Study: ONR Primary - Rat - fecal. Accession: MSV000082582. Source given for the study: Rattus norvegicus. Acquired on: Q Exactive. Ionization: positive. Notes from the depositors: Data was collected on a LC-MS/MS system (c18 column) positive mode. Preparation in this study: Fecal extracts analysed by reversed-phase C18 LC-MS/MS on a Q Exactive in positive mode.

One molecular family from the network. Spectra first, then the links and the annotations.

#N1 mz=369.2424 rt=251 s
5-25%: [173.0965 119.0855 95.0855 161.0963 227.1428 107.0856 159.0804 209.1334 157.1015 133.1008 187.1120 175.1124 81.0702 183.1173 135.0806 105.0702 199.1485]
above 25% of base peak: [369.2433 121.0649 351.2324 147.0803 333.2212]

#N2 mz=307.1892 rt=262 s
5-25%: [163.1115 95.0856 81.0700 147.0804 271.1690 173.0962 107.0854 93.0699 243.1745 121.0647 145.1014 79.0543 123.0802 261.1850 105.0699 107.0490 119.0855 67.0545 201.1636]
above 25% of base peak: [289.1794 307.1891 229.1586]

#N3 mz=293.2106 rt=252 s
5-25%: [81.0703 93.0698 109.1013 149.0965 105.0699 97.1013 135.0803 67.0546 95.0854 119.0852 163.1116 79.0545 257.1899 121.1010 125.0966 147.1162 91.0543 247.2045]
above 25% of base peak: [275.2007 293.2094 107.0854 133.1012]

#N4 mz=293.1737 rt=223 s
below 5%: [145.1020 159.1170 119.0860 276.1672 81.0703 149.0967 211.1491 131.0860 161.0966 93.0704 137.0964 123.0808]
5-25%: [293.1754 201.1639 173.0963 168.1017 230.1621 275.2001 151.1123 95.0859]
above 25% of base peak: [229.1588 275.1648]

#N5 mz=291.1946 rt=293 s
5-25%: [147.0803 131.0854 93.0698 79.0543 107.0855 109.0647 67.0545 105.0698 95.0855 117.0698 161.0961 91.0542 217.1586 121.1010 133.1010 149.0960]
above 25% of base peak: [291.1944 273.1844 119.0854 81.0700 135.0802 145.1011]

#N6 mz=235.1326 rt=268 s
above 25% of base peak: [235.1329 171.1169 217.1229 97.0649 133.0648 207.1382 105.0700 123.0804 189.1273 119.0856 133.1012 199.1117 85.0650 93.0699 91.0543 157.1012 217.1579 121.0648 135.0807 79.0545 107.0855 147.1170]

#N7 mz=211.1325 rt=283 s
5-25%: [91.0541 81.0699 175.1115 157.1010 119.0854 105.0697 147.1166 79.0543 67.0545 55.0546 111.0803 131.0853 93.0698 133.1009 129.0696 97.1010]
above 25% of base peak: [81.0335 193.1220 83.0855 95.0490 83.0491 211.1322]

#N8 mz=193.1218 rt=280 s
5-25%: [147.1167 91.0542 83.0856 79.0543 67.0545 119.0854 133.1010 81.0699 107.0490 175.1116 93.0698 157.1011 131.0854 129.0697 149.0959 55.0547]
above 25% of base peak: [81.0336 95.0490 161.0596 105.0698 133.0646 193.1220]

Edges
N3 = N5 +H2 (2.0160)
N2 = N3 +O -H2 (13.9786)
N5 = N7 +C6H8 (80.0621)
N5 = N6 +C4H8 (56.0620)
N1 = N5 +C6H6 (78.0478)
N2 = N4 +CH2 (14.0155)
N7 = N8 +H2O (18.0107)

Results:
N3: The precursor loses H2O (water) to 275.2007. Lipid FA 18:2;O3 (C18H32O5, [M+H-2H2O]+), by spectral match.
N5: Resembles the [M+H-2H2O]+ spectrum of FA 18:2;O3 (m/z 293.2111); the precursor differs by -H2. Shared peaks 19, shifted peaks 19. Ion formula C18H27O3+. Treat the relationship as a lead only.
N2: Ion formula probably C18H27O4+.
N7: Fragment formulas: 193.1220 C12H17O2+, 83.0855 C6H11+, 81.0335 C5H5O+. The ion is C12H19O3+.
N6: The ion is C14H19O3+.
N1: Ion formula probably C24H33O3+. Likely class: Steroids and steroid derivatives.
N4: Peaks explained: 275.1648 C17H23O3+, 229.1588 C16H21O+, 201.1639 C15H21+. Ion formula probably C17H25O4+.
N8: Fragment formulas: 105.0698 C8H9+, 95.0490 C6H7O+, 81.0336 C5H5O+. The ion is C12H17O2+. Co-elutes with N7, which gives this ion as a fragment: possibly formed in the source.
